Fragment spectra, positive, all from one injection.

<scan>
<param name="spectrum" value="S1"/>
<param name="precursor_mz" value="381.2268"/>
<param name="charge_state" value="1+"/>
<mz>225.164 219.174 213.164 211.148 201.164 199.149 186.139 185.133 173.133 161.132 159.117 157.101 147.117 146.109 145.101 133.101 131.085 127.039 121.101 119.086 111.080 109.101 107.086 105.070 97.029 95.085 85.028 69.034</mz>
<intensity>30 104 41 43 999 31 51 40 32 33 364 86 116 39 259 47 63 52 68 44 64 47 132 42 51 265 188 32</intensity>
<annotation>"" "C15H23O+" "C16H21+" "" "C15H21+" "" "" "C14H17+" "" "" "C12H15+" "C12H13+" "C11H15+" "" "C11H13+" "C10H13+" "C10H11+" "C6H7O3+" "C9H13+" "C9H11+" "C7H11O+" "C8H13+" "C8H11+" "C8H9+" "C5H5O2+" "C7H11+" "C4H5O2+" ""</annotation>
</scan>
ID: The ion is C21H33O6+. Eluted at 6.7 min.

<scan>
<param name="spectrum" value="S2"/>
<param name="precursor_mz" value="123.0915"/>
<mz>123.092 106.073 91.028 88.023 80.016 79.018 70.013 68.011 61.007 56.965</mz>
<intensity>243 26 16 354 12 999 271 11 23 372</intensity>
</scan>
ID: Unassigned. Eluted at 6.1 min.

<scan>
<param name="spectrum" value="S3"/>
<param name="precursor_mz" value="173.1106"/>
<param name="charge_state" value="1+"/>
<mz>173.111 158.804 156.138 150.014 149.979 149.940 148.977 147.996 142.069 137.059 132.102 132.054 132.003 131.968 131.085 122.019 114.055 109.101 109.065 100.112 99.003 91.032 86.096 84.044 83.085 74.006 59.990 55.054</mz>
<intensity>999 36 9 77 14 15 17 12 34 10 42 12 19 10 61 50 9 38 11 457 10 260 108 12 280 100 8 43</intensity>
<annotation>"precursor" "" "" "" "" "" "" "" "C7H12NS+" "" "" "" "" "" "" "" "" "C8H13+" "" "C6H14N+" "" "C2H7N2S+" "C5H12N+" "" "C6H11+" "C2H4NS+" "" "C4H7+"</annotation>
</scan>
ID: Ion C8H17N2S+, likely [M+H]+ of C8H16N2S; structure open. Eluted at 6.6 min.
Candidates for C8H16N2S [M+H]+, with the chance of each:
  1-cyclohexyl-3-methylthiourea, CNC(=S)NC1CCCCC1 (0.44)
  other (0.56)

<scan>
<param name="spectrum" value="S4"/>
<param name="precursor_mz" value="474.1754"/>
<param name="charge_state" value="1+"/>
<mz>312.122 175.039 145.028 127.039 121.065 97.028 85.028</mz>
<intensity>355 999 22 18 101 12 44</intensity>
<annotation>"C18H18NO4+" "C10H7O3+" "" "" "C8H9O+" "" "C4H5O2+"</annotation>
</scan>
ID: Formula only (level 4): ion C24H28NO9+; adduct uncertain. Eluted at 6.1 min.

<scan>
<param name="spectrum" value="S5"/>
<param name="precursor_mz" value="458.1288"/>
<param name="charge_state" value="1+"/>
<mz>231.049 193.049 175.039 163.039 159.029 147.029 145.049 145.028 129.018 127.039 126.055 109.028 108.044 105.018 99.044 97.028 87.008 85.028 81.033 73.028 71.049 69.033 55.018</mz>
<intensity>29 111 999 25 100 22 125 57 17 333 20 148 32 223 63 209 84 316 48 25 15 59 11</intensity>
<annotation>"" "C10H9O4+" "C10H7O3+" "" "C6H7O5+" "" "C6H9O4+" "C9H5O2+" "" "C6H7O3+" "" "C6H5O2+" "" "C3H5O4+" "C5H7O2+" "C5H5O2+" "C3H3O3+" "C4H5O2+" "C5H5O+" "" "" "C4H5O+" ""</annotation>
</scan>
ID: Ion C19H24NO12+, likely [M+NH4]+ of C19H20O12; structure open. Eluted at 5.9 min.

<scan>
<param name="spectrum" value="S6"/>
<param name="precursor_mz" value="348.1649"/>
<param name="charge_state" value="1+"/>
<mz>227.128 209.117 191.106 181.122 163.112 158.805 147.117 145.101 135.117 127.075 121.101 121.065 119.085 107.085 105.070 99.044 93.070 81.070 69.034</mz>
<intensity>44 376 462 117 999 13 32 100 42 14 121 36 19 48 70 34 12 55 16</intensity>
<annotation>"C12H19O4+" "C12H17O3+" "C12H15O2+" "C11H17O2+" "C11H15O+" "" "" "C11H13+" "C10H15+" "" "C9H13+" "" "" "C8H11+" "C8H9+" "" "" "C6H9+" ""</annotation>
</scan>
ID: Ion C15H26NO8+, likely [M+NH4]+ of C15H22O8; structure open. Eluted at 6.4 min.

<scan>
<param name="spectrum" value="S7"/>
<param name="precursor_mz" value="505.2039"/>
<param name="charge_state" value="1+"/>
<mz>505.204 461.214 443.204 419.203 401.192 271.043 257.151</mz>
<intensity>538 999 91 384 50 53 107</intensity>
<annotation>"precursor" "C23H34NaO8+" "C23H32NaO7+" "C21H32NaO7+" "C21H30NaO6+" "C9H12NaO8+" "C15H22NaO2+"</annotation>
</scan>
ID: Ion C24H34NaO10+, likely [M+Na]+ of C24H34O10; structure open. Class: Prenol lipids. Eluted at 6.3 min.

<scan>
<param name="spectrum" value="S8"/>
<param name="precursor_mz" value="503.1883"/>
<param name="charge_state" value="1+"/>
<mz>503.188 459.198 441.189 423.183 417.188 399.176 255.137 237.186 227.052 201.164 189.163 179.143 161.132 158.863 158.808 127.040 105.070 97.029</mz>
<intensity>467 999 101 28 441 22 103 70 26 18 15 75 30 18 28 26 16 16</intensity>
<annotation>"precursor" "C23H32NaO8+" "C23H30NaO7+" "" "C21H30NaO7+" "" "" "" "" "" "" "C12H19O+" "" "" "" "" "" ""</annotation>
</scan>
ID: Ion C24H32NaO10+, likely [M+Na]+ of C24H32O10; structure open. Class: Prenol lipids. Eluted at 6.4 min.

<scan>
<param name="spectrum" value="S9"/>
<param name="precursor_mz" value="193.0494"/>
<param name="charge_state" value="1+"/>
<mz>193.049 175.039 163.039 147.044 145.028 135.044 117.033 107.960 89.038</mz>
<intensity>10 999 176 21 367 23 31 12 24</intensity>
<annotation>"precursor" "C10H7O3+" "C9H7O3+" "" "C9H5O2+" "" "" "" ""</annotation>
</scan>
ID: The ion is C10H9O4+. Class: Cinnamic acids and derivatives. Eluted at 6.0 min.

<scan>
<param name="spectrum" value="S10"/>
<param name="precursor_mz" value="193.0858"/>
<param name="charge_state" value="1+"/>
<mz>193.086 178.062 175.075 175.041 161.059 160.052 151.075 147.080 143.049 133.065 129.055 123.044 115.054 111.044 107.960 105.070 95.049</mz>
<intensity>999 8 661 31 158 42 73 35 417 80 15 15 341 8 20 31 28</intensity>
<annotation>"precursor" "" "C11H11O2+" "" "C10H9O2+" "" "C9H11O2+" "C10H11O+" "C10H7O+" "C9H9O+" "" "" "C9H7+" "" "" "C8H9+" "C6H7O+"</annotation>
</scan>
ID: The ion is C11H13O3+. Eluted at 6.2 min.

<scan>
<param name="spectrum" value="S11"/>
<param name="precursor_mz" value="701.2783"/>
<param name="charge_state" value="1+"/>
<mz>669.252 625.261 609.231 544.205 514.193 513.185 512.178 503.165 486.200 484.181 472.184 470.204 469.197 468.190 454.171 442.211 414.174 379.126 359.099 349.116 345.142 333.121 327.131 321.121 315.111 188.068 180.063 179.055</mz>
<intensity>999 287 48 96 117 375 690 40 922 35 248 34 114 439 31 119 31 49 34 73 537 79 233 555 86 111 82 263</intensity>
<annotation>"C34H38N4NaO9+" "C33H38N4NaO7+" "C32H34N4NaO7+" "C28H31N3NaO7+" "" "C26H29N2O9+" "C27H27N3NaO6+" "C24H27N2O10+" "C26H29N3NaO5+" "" "C25H27N3NaO5+" "" "" "" "" "" "" "C19H20N2NaO5+" "" "C18H18N2NaO4+" "C16H22N2NaO5+" "C18H18N2NaO3+" "C16H20N2NaO4+" "C17H18N2NaO3+" "" "C9H11NNaO2+" "C7H11NNaO3+" "C6H11O6+"</annotation>
</scan>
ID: Ion C35H42N4NaO10+, likely [M+Na]+ of C35H42N4O10; structure open. Eluted at 6.0 min.
Candidates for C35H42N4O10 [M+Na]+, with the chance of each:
  Hv-NCC-1, COC(=O)C1C(=O)c2c([nH]c(Cc3[nH]c(C=O)c(C)c3CCO)c2C)C1c1[nH]c(CC2NC(=O)C(C(O)CO)=C2C)c(C)c1CCC(=O)O (0.40)
  other (0.60)

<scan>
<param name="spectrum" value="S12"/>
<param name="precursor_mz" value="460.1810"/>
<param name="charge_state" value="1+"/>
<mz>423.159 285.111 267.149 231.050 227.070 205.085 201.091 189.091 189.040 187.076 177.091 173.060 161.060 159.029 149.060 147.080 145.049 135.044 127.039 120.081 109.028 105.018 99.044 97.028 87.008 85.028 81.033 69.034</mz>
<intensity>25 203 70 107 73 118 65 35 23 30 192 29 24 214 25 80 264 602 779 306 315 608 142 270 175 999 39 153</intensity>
<annotation>"" "C17H17O4+" "" "C9H11O7+" "C14H11O3+" "C12H13O3+" "C13H13O2+" "" "" "" "C11H13O2+" "" "" "C6H7O5+" "" "C10H11O+" "C6H9O4+" "C8H7O2+" "C6H7O3+" "" "C6H5O2+" "C3H5O4+" "C5H7O2+" "C5H5O2+" "C3H3O3+" "C4H5O2+" "" "C4H5O+"</annotation>
</scan>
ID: The ion is C20H30NO11+. Eluted at 6.3 min.

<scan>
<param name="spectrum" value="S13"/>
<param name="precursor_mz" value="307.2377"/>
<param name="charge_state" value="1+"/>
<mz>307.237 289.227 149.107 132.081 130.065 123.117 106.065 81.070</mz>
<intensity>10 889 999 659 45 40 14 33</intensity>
<annotation>"precursor" "C18H29N2O+" "C9H13N2+" "C9H10N+" "C9H8N+" "" "" ""</annotation>
</scan>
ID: Ion C18H31N2O2+, likely [M+H]+ of C18H30N2O2; structure open. Eluted at 6.5 min.
Candidates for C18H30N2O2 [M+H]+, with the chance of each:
  CC(C)CCCCCC(=O)NCCCC(O)c1cccnc1 (in silico) (0.16)
  CCCCCCCCC(=O)NCCCC(O)c1cccnc1 (in silico) (0.03)
  other (0.81)

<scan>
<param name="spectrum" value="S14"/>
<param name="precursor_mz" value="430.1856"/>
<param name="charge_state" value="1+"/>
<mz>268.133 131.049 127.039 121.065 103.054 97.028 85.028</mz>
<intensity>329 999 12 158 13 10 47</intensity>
<annotation>"C17H18NO2+" "C9H7O+" "" "C8H9O+" "" "" "C4H5O2+"</annotation>
</scan>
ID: The ion is C23H28NO7+. Eluted at 6.1 min.

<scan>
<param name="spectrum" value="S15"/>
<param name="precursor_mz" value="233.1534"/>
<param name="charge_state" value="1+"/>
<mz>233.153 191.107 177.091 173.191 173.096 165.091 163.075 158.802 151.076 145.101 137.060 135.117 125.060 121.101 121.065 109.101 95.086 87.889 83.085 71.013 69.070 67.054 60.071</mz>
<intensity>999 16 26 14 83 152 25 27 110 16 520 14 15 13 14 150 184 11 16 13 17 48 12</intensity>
<annotation>"precursor" "" "C11H13O2+" "" "C12H13O+" "C10H13O2+" "C10H11O2+" "" "C9H11O2+" "" "C8H9O2+" "" "" "" "" "C8H13+" "C7H11+" "" "" "" "" "C5H7+" ""</annotation>
</scan>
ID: Ion C15H21O2+, likely [M+H]+ of C15H20O2; structure open. Eluted at 6.9 min.

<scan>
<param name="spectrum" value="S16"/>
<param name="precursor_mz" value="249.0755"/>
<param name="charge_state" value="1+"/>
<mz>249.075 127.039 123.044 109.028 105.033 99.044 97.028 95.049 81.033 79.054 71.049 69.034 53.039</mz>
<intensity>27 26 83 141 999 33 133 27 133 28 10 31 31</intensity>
<annotation>"precursor" "" "C7H7O2+" "C6H5O2+" "C7H5O+" "" "C5H5O2+" "" "C5H5O+" "" "" "" ""</annotation>
</scan>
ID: The ion is C13H13O5+. Eluted at 6.3 min.
Candidates, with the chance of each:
  vacciniin, O=C(OCC1OC(O)C(O)C(O)C1O)c1ccccc1 as [M+H-2H2O]+ (0.09)
  O=C(OC1COC2C(O)C(O)OC12)c1ccccc1 as [M+H-H2O]+ (0.08)
  O=C(OC1C(O)C2COC(O2)C1O)c1ccccc1 as [M+H-H2O]+ (0.07)
  O=C(OC1COC2C(=O)COC12)c1ccccc1 as [M+H]+ (0.05)
  other (0.71)

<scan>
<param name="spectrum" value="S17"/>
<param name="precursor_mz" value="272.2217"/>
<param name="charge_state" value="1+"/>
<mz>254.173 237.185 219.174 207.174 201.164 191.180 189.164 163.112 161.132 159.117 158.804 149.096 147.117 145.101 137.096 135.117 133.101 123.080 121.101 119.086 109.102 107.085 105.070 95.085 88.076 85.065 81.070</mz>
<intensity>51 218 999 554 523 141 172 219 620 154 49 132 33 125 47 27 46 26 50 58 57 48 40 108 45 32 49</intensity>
<annotation>"" "C15H25O2+" "C15H23O+" "C14H23O+" "C15H21+" "C14H23+" "C14H21+" "" "C12H17+" "C12H15+" "" "C10H13O+" "" "C11H13+" "C9H13O+" "" "C10H13+" "" "C9H13+" "C9H11+" "C8H13+" "C8H11+" "" "C7H11+" "" "" "C6H9+"</annotation>
</scan>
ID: Ion C15H30NO3+, likely [M+NH4]+ of C15H26O3; structure open. Eluted at 6.5 min.

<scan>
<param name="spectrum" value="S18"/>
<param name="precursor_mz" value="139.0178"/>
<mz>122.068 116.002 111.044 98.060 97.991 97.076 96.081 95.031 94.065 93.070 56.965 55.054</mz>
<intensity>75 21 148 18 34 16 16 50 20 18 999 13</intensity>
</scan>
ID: No annotation. Eluted at 6.4 min.

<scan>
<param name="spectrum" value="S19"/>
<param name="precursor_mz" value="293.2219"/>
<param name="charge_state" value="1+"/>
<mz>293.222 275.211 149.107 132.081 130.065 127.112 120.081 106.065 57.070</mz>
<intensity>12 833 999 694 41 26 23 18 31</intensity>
<annotation>"precursor" "C17H27N2O+" "C9H13N2+" "C9H10N+" "C9H8N+" "" "" "" ""</annotation>
</scan>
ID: Ion C17H29N2O2+, likely [M+H]+ of C17H28N2O2; structure open. Class: Pyridines and derivatives. Eluted at 5.9 min.
Candidates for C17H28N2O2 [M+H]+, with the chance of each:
  CCCCCCCC(=O)NCCCC(O)c1cccnc1 (in silico) (0.20)
  other (0.80)

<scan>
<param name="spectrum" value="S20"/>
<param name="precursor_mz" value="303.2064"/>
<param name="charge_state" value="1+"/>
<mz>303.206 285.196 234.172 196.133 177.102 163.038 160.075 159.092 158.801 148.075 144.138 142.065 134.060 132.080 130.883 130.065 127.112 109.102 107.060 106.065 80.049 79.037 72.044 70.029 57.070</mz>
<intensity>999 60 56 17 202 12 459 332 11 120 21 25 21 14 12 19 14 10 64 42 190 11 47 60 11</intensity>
<annotation>"precursor" "C18H25N2O+" "" "" "C10H13N2O+" "" "C10H10NO+" "C10H11N2+" "" "C9H10NO+" "" "C10H8N+" "C8H8NO+" "C9H10N+" "" "C9H8N+" "C8H15O+" "" "" "" "" "" "" "" "C4H9+"</annotation>
</scan>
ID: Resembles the [M+H]+ spectrum of C9:0 Serotonin (CCCCCCCCC(=O)NCCc1c[nH]c2ccc(O)cc12, m/z 317.2224); the precursor differs by -CH2. That gives C18H26N2O2 ([M+H]+). The scaffold is a hypothesis. Eluted at 6.7 min.

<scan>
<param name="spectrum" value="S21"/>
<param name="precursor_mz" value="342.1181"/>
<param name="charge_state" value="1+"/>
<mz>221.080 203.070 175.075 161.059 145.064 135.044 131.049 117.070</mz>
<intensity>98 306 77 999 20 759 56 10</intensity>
<annotation>"C12H13O4+" "C12H11O3+" "C11H11O2+" "C10H9O2+" "" "C8H7O2+" "C9H7O+" ""</annotation>
</scan>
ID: The ion is C15H20NO8+. Eluted at 6.9 min.

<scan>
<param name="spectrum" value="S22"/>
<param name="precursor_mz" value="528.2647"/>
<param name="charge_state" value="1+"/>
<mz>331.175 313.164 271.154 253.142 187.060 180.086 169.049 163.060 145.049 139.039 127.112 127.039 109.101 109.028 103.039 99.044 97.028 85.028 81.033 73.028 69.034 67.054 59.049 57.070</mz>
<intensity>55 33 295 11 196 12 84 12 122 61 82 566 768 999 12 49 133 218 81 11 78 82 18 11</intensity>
<annotation>"C16H27O7+" "" "C14H23O5+" "" "C8H11O5+" "" "C8H9O4+" "" "C6H9O4+" "C7H7O3+" "C8H15O+" "C6H7O3+" "C8H13+" "C6H5O2+" "" "C5H7O2+" "C5H5O2+" "C4H5O2+" "C5H5O+" "" "C4H5O+" "C5H7+" "" ""</annotation>
</scan>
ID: Ion C22H42NO13+, likely [M+NH4]+ of C22H38O13; structure open. Eluted at 6.8 min.

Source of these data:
Sample origin: Nicotiana benthamiana
Acquired on: Q Exactive
Sample: genotype: transient expression of PmSPS1, KOMT1 and CYP719A26
Project: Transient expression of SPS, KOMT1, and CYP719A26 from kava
